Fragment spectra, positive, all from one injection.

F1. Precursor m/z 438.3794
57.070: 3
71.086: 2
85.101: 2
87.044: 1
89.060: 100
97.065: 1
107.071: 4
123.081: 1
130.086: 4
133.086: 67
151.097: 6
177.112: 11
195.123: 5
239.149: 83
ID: C23H52NO6+; most likely C23H48O6 as [M+NH4]+. No structure assigned. Likely class: Organooxygen compounds. Confidence 0.96. Retention time: 10.5 min.
Possible structures for C23H48O6 [M+NH4]+ (probability): 22% 2-[2-[2-[2-(2-tridecoxyethoxy)ethoxy]ethoxy]ethoxy]ethanol, CCCCCCCCCCCCCOCCOCCOCCOCCOCCO | 5% CCCCCCCCCCCC(C)OCCOCCOCCOCCOCCO (in silico) | 73% not listed
Peaks: 239.149: C10H23O6+ | 195.123: C8H19O5+ | 151.097: C6H15O4+ | 107.071: C4H11O3+

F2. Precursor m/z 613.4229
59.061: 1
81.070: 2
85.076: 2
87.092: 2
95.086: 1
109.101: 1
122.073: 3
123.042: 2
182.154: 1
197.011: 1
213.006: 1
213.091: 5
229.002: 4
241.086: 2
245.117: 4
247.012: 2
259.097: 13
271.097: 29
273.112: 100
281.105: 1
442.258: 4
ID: C36H57N2O6+; most likely C36H56N2O6 as [M+H]+. No structure assigned. Likely class: Benzene and substituted derivatives. Confidence 0.93. Retention time: 10.3 min.
Possible structures for C36H56N2O6 [M+H]+ (probability): 20% COc1cc(CNC(=O)CCCCCCC(C)C)cc(-c2cc(CNC(=O)CCCCCCC(C)C)cc(OC)c2O)c1O (in silico) | 80% not listed
Peaks: 273.112: C16H17O4+ | 271.097: C16H15O4+ | 259.097: C15H15O4+ | 245.117: C15H17O3+ | 213.091: C14H13O2+

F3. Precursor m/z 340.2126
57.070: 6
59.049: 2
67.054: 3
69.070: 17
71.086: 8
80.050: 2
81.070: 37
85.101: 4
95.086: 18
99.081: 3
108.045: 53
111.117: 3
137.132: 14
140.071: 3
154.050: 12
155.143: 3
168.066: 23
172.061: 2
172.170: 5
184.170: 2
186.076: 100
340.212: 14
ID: The ion is C18H30NO5+. Confidence 1.00. Retention time: 8.7 min.
Peaks: 340.212: C18H30NO5+ precursor | 186.076: C8H12NO4+ | 172.170: C10H22NO+ | 168.066: C8H10NO3+ | 154.050: C7H8NO3+ | 137.132: C10H17+ | 108.045: C6H6NO+ | 95.086: C7H11+ | 85.101: C6H13+ | 81.070: C6H9+ | 71.086: C5H11+ | 69.070: C5H9+ | 57.070: C4H9+

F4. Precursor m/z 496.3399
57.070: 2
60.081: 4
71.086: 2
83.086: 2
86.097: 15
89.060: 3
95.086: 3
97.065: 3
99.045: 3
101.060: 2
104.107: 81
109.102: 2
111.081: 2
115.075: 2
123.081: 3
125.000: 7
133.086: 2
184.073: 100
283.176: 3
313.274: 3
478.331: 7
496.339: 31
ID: Level 3: LPC 16:0 | C24H50NO7P | [M+H]+. Retention time: 9.5 min.
Peaks: 496.339: C24H51NO7P+ precursor | 478.331: C24H49NO6P+ | 184.073: C5H15NO4P+ | 125.000: C2H6O4P+ | 104.107: C5H14NO+ | 86.097: C5H12N+ | 60.081: C3H10N+

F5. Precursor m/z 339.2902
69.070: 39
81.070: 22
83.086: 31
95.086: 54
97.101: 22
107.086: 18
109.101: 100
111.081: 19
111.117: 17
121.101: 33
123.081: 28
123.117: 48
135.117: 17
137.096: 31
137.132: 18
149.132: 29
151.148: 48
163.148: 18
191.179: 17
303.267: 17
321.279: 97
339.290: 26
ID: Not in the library, but it fragments like FA 18:1 offset by +56.0262 = +C3H4O. Ion C21H39O3+, neutral C21H38O3. Treat the relationship as a lead only. Retention time: 10.1 min.
Peaks: 339.290: C21H39O3+ precursor | 321.279: C21H37O2+ | 191.179: C14H23+ | 163.148: C12H19+ | 151.148: C11H19+ | 149.132: C11H17+ | 137.132: C10H17+ | 137.096: C9H13O+ | 135.117: C10H15+ | 123.117: C9H15+ | 123.081: C8H11O+ | 121.101: C9H13+ | 111.117: C8H15+ | 111.081: C7H11O+ | 109.101: C8H13+ | 107.086: C8H11+ | 97.101: C7H13+ | 95.086: C7H11+ | 83.086: C6H11+ | 81.070: C6H9+ | 69.070: C5H9+

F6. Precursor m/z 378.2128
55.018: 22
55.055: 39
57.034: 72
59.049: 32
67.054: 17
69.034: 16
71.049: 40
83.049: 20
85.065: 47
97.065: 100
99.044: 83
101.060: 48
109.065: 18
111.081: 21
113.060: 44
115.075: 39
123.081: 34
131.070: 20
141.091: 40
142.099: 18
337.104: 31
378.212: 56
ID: The ion is C17H32NO8+. Confidence 0.91. Retention time: 8.9 min.
Possible structures for C17H28O8 [M+NH4]+ (probability): 21% C(OCC(COCC1CO1)(COCC1CO1)COCC1CO1)C1CO1 | 79% not listed
Peaks: 378.212: C17H32NO8+ precursor | 141.091: C8H13O2+ | 131.070: C6H11O3+ | 123.081: C8H11O+ | 115.075: C6H11O2+ | 113.060: C6H9O2+ | 111.081: C7H11O+ | 109.065: C7H9O+ | 101.060: C5H9O2+ | 99.044: C5H7O2+ | 97.065: C6H9O+ | 85.065: C5H9O+ | 83.049: C5H7O+ | 71.049: C4H7O+ | 69.034: C4H5O+ | 67.054: C5H7+ | 59.049: C3H7O+ | 57.034: C3H5O+ | 55.055: C4H7+ | 55.018: C3H3O+

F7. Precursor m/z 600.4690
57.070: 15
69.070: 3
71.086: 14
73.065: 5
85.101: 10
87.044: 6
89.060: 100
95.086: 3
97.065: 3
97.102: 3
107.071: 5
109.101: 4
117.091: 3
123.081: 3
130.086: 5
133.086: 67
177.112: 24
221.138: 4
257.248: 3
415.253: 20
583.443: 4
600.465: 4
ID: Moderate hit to Polidocanol, C(COCCOCCOCCOCCCCCCCCCCCC)OCCOCCOCCOCCOCCO; C30H62O10 as [M+NH4]+. The formula is firmer than the structure. The spectrum does not place double bonds or branches. Class: Organooxygen compounds. Retention time: 10.2 min.
Peaks: 600.465: C30H66NO10+ precursor | 583.443: C30H63O10+ | 415.253: C18H39O10+ | 257.248: C16H33O2+ | 221.138: C10H21O5+ | 177.112: C8H17O4+ | 133.086: C6H13O3+ | 117.091: C6H13O2+ | 107.071: C4H11O3+ | 97.102: C7H13+ | 89.060: C4H9O2+ | 87.044: C4H7O2+ | 85.101: C6H13+ | 73.065: C4H9O+ | 71.086: C5H11+ | 69.070: C5H9+ | 57.070: C4H9+

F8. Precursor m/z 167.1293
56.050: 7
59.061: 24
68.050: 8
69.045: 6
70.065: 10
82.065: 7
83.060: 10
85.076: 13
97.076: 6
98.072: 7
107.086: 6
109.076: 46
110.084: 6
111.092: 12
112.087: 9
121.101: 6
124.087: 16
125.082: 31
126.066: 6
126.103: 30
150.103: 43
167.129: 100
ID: The ion is C8H15N4+. Confidence 0.99. Retention time: 10.3 min.
Peaks: 167.129: C8H15N4+ precursor | 150.103: C8H12N3+ | 126.103: C6H12N3+ | 125.082: C5H9N4+ | 124.087: C6H10N3+ | 112.087: C5H10N3+ | 111.092: C6H11N2+ | 109.076: C6H9N2+ | 98.072: C4H8N3+ | 97.076: C5H9N2+ | 85.076: C4H9N2+ | 83.060: C4H7N2+ | 82.065: C5H8N+ | 70.065: C4H8N+ | 69.045: C3H5N2+ | 68.050: C4H6N+ | 59.061: C2H7N2+ | 56.050: C3H6N+

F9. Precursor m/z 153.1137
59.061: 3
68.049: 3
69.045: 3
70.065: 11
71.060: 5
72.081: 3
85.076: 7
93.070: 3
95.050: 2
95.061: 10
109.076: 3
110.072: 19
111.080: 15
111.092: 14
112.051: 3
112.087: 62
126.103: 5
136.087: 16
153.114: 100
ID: The ion is C7H13N4+. Confidence 1.00. Retention time: 10.2 min.
Peaks: 153.114: C7H13N4+ precursor | 136.087: C7H10N3+ | 126.103: C6H12N3+ | 112.087: C5H10N3+ | 111.092: C6H11N2+ | 110.072: C5H8N3+ | 109.076: C6H9N2+ | 95.061: C5H7N2+ | 85.076: C4H9N2+ | 72.081: C4H10N+ | 71.060: C3H7N2+ | 70.065: C4H8N+ | 69.045: C3H5N2+ | 68.049: C4H6N+ | 59.061: C2H7N2+

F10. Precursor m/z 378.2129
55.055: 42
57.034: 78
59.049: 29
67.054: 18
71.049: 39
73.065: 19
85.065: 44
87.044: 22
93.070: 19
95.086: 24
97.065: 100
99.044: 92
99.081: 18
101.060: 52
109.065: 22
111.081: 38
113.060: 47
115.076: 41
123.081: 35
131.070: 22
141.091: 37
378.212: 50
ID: The ion is C17H32NO8+. Confidence 0.91. Retention time: 8.6 min.
Possible structures for C17H28O8 [M+NH4]+ (probability): 21% C(OCC(COCC1CO1)(COCC1CO1)COCC1CO1)C1CO1 | 79% not listed
Peaks: 378.212: C17H32NO8+ precursor | 141.091: C8H13O2+ | 131.070: C6H11O3+ | 123.081: C8H11O+ | 115.076: C6H11O2+ | 113.060: C6H9O2+ | 111.081: C7H11O+ | 109.065: C7H9O+ | 101.060: C5H9O2+ | 99.081: C6H11O+ | 99.044: C5H7O2+ | 97.065: C6H9O+ | 95.086: C7H11+ | 93.070: C7H9+ | 87.044: C4H7O2+ | 85.065: C5H9O+ | 73.065: C4H9O+ | 71.049: C4H7O+ | 67.054: C5H7+ | 59.049: C3H7O+ | 57.034: C3H5O+ | 55.055: C4H7+

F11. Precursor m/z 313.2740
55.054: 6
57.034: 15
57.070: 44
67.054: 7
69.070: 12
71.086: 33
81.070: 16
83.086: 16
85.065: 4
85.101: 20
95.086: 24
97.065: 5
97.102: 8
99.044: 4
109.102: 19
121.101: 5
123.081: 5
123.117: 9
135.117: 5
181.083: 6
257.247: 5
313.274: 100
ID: The ion is C19H37O3+. Likely class: Glycerolipids. Possibly formed in the source. Confidence 1.00. Retention time: 8.9 min.
Peaks: 313.274: C19H37O3+ precursor | 257.247: C16H33O2+ | 135.117: C10H15+ | 123.117: C9H15+ | 123.081: C8H11O+ | 121.101: C9H13+ | 109.102: C8H13+ | 99.044: C5H7O2+ | 97.102: C7H13+ | 97.065: C6H9O+ | 95.086: C7H11+ | 85.101: C6H13+ | 85.065: C5H9O+ | 83.086: C6H11+ | 81.070: C6H9+ | 71.086: C5H11+ | 69.070: C5H9+ | 67.054: C5H7+ | 57.070: C4H9+ | 57.034: C3H5O+ | 55.054: C4H7+

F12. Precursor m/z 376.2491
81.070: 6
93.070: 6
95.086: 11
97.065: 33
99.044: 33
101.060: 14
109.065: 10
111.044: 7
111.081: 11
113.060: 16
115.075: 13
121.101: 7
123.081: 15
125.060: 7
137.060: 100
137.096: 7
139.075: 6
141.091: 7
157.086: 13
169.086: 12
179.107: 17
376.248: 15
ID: The ion is C22H34NO4+. Confidence 0.99. Retention time: 9.7 min.
Peaks: 376.248: C22H34NO4+ precursor | 179.107: C11H15O2+ | 169.086: C9H13O3+ | 157.086: C8H13O3+ | 141.091: C8H13O2+ | 139.075: C8H11O2+ | 137.096: C9H13O+ | 137.060: C8H9O2+ | 125.060: C7H9O2+ | 123.081: C8H11O+ | 121.101: C9H13+ | 115.075: C6H11O2+ | 113.060: C6H9O2+ | 111.081: C7H11O+ | 111.044: C6H7O2+ | 109.065: C7H9O+ | 101.060: C5H9O2+ | 99.044: C5H7O2+ | 97.065: C6H9O+ | 95.086: C7H11+ | 93.070: C7H9+ | 81.070: C6H9+

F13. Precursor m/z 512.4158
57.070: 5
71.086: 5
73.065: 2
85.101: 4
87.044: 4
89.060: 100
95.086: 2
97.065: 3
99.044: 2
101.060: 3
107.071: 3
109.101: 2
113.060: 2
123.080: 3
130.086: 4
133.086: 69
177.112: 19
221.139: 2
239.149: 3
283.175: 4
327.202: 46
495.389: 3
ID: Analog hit: Polidocanol | CCCCCCCCCCCCOCCOCCOCCOCCOCCOCCOCCOCCOCCO | [M+NH4]+ | delta -88.0524 | -C4H8O2. Likely C26H54O8, observed as [M+NH4]+. Treat the relationship as a lead only. Retention time: 10.3 min.
Peaks: 495.389: C26H55O8+ | 327.202: C14H31O8+ | 283.175: C12H27O7+ | 239.149: C10H23O6+ | 221.139: C10H21O5+ | 177.112: C8H17O4+ | 133.086: C6H13O3+ | 107.071: C4H11O3+ | 89.060: C4H9O2+ | 87.044: C4H7O2+ | 85.101: C6H13+ | 73.065: C4H9O+ | 71.086: C5H11+ | 57.070: C4H9+

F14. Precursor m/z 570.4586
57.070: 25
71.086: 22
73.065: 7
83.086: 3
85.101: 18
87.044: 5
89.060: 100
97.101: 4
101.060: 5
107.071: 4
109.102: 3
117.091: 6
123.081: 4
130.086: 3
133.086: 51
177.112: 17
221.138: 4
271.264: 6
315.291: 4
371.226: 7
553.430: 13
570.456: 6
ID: The ion is C29H64NO9+. Likely class: Organooxygen compounds. Confidence 1.00. Retention time: 9.3 min.
Peaks: 570.456: C29H64NO9+ precursor | 553.430: C29H61O9+ | 271.264: C17H35O2+ | 177.112: C8H17O4+ | 133.086: C6H13O3+ | 123.081: C8H11O+ | 117.091: C6H13O2+ | 101.060: C5H9O2+ | 97.101: C7H13+ | 89.060: C4H9O2+ | 87.044: C4H7O2+ | 85.101: C6H13+ | 73.065: C4H9O+ | 71.086: C5H11+ | 57.070: C4H9+

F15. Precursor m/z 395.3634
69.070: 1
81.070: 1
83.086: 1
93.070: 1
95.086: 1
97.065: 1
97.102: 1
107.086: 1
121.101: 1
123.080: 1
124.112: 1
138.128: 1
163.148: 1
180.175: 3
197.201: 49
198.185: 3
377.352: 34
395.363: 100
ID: Ion formula probably C24H47N2O2+. Confidence 0.78. Retention time: 9.0 min.
Peaks: 395.363: C24H47N2O2+ precursor | 377.352: C24H45N2O+ | 198.185: C12H24NO+ | 197.201: C12H25N2+ | 180.175: C12H22N+

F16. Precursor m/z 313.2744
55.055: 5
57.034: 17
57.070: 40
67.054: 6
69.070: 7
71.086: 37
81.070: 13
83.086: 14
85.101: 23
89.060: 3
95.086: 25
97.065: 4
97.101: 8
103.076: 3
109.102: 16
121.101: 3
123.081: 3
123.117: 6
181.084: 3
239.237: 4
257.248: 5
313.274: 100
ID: The ion is C19H37O3+. Likely class: Glycerolipids. Confidence 1.00. Retention time: 9.6 min.
Peaks: 313.274: C19H37O3+ precursor | 257.248: C16H33O2+ | 239.237: C16H31O+ | 123.117: C9H15+ | 123.081: C8H11O+ | 121.101: C9H13+ | 109.102: C8H13+ | 103.076: C5H11O2+ | 97.101: C7H13+ | 97.065: C6H9O+ | 95.086: C7H11+ | 85.101: C6H13+ | 83.086: C6H11+ | 81.070: C6H9+ | 71.086: C5H11+ | 69.070: C5H9+ | 67.054: C5H7+ | 57.070: C4H9+ | 57.034: C3H5O+ | 55.055: C4H7+

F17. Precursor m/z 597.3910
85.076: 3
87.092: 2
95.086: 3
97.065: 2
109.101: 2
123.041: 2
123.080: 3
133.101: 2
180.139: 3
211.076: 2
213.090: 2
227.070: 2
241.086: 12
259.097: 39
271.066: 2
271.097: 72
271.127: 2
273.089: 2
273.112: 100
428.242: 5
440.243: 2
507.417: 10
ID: C35H53N2O6+; most likely C35H52N2O6 as [M+H]+. No structure assigned. Confidence 0.92. Retention time: 9.8 min.
Possible structures for C35H52N2O6 [M+H]+ (probability): 23% COc1cc(CNC(=O)CCCCC=CC(C)C)cc(-c2cc(CNC(=O)CCCCCC(C)C)cc(OC)c2O)c1O (in silico) | 77% not listed
Peaks: 273.112: C16H17O4+ | 271.097: C16H15O4+ | 259.097: C15H15O4+ | 241.086: C15H13O3+

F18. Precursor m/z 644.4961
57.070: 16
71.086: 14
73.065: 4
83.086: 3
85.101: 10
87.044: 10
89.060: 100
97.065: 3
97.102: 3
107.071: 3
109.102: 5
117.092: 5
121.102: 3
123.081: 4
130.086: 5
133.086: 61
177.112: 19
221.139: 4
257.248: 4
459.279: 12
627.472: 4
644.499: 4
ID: The ion is C32H70NO11+. Likely class: Organooxygen compounds. Confidence 1.00. Retention time: 10.2 min.
Peaks: 644.499: C32H70NO11+ precursor | 177.112: C8H17O4+ | 133.086: C6H13O3+ | 117.092: C6H13O2+ | 109.102: C8H13+ | 89.060: C4H9O2+ | 87.044: C4H7O2+ | 85.101: C6H13+ | 73.065: C4H9O+ | 71.086: C5H11+ | 57.070: C4H9+

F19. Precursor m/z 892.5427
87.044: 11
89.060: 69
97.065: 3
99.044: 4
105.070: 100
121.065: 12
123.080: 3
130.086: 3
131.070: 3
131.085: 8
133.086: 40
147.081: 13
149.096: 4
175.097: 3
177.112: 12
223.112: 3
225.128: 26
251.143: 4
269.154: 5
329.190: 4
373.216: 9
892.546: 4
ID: C48H78NO14+; most likely C48H74O14 as [M+NH4]+. No structure assigned. Likely class: Benzene and substituted derivatives. Confidence 0.93. Retention time: 9.6 min.
Possible structures for C48H74O14 [M+NH4]+ (probability): 30% CC(c1ccccc1)c1ccc(OCCOCCOCCOCCOCCOCCOCCOCCOCCOCCOCCOCCOCCO)c(C(C)c2ccccc2)c1 | 70% not listed
Peaks: 892.546: C48H78NO14+ precursor | 373.216: C26H29O2+ | 269.154: C18H21O2+ | 251.143: C18H19O+ | 225.128: C16H17O+ | 149.096: C10H13O+ | 147.081: C10H11O+ | 131.085: C10H11+ | 121.065: C8H9O+ | 105.070: C8H9+ | 87.044: C4H7O2+

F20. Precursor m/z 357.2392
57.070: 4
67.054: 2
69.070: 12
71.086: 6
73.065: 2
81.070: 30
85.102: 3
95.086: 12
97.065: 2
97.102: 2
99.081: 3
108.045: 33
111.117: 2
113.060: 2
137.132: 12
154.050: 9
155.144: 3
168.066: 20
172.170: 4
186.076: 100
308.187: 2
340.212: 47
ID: C18H33N2O5+; most likely C18H29NO5 as [M+NH4]+. No structure assigned. Confidence 0.80. Retention time: 8.7 min.
Peaks: 340.212: C18H30NO5+ | 186.076: C8H12NO4+ | 172.170: C10H22NO+ | 168.066: C8H10NO3+ | 154.050: C7H8NO3+ | 137.132: C10H17+ | 108.045: C6H6NO+ | 95.086: C7H11+ | 81.070: C6H9+ | 71.086: C5H11+ | 69.070: C5H9+

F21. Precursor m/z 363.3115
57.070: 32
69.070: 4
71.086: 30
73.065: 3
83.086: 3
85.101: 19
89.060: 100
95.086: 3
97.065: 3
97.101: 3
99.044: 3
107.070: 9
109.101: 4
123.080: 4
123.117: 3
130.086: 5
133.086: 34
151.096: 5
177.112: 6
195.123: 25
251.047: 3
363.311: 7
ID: C20H42O5, [M+H]+: 3,6,9,12-Tetraoxatetracosan-1-ol or an isomer (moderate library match). C(CCCCCCCC)CCCOCCOCCOCCOCCO Branching and double-bond position are not determined by this spectrum. Retention time: 10.3 min.
Peaks: 363.311: C20H43O5+ precursor | 195.123: C8H19O5+ | 151.096: C6H15O4+ | 107.070: C4H11O3+ | 97.101: C7H13+ | 85.101: C6H13+ | 83.086: C6H11+ | 73.065: C4H9O+ | 71.086: C5H11+ | 69.070: C5H9+ | 57.070: C4H9+

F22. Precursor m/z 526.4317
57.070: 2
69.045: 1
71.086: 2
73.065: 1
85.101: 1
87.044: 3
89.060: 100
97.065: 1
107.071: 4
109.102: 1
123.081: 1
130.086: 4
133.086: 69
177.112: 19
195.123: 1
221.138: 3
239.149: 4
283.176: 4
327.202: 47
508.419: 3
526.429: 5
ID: C27H60NO8+; most likely C27H56O8 as [M+NH4]+. No structure assigned. Likely class: Organooxygen compounds. Confidence 0.99. Retention time: 10.5 min.
Possible structures for C27H56O8 [M+NH4]+ (probability): 19% CCCCCCCCCCCCCOCCOCCOCCOCCOCCOCCOCCO | 10% CCCCCCCCCCCC(C)OCCOCCOCCOCCOCCOCCOCCO (in silico) | 71% not listed
Peaks: 526.429: C27H60NO8+ precursor | 327.202: C14H31O8+

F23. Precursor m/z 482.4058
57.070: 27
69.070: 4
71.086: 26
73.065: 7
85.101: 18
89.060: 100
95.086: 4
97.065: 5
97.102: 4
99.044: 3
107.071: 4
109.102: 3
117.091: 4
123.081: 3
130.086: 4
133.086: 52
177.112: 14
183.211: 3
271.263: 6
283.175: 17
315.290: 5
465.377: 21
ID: C25H56NO7+; most likely C25H52O7 as [M+NH4]+. No structure assigned. Likely class: Organooxygen compounds. Confidence 0.98. Retention time: 9.1 min.
Possible structures for C25H52O7 [M+NH4]+ (probability): 30% CCCCCCCCCCCCCOCCOCCOCCOCCOCCOCCO | 11% CC(C)CCCCCCCCCCOCCOCCOCCOCCOCCOCCO | 59% not listed
Peaks: 283.175: C12H27O7+ | 107.071: C4H11O3+ | 97.102: C7H13+ | 97.065: C6H9O+ | 85.101: C6H13+ | 73.065: C4H9O+ | 71.086: C5H11+ | 69.070: C5H9+ | 57.070: C4H9+

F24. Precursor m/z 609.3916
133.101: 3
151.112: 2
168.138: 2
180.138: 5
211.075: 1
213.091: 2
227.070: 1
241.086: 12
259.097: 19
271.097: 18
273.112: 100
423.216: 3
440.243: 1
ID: The ion is C36H53N2O6+. Confidence 0.93. Retention time: 9.8 min.
Peaks: 273.112: C16H17O4+ | 271.097: C16H15O4+ | 259.097: C15H15O4+ | 241.086: C15H13O3+ | 180.138: C11H18NO+

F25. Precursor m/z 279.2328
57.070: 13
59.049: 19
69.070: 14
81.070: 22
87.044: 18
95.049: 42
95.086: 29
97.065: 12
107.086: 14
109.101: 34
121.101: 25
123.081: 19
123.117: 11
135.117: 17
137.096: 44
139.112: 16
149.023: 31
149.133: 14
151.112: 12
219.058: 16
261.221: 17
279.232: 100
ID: The ion is C18H31O2+. Confidence 0.98. Retention time: 9.4 min.
Peaks: 279.232: C18H31O2+ precursor | 261.221: C18H29O+ | 151.112: C10H15O+ | 149.133: C11H17+ | 139.112: C9H15O+ | 137.096: C9H13O+ | 135.117: C10H15+ | 123.117: C9H15+ | 123.081: C8H11O+ | 121.101: C9H13+ | 109.101: C8H13+ | 107.086: C8H11+ | 97.065: C6H9O+ | 95.086: C7H11+ | 95.049: C6H7O+ | 87.044: C4H7O2+ | 81.070: C6H9+ | 69.070: C5H9+ | 59.049: C3H7O+ | 57.070: C4H9+

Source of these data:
Mass spectrometer: Q Exactive
Method: positive mode, Q Exactive, MS2 DDA
Run type: pooled QC
Dataset: DOM LCMS Interlab Ring Trial - Lab 2
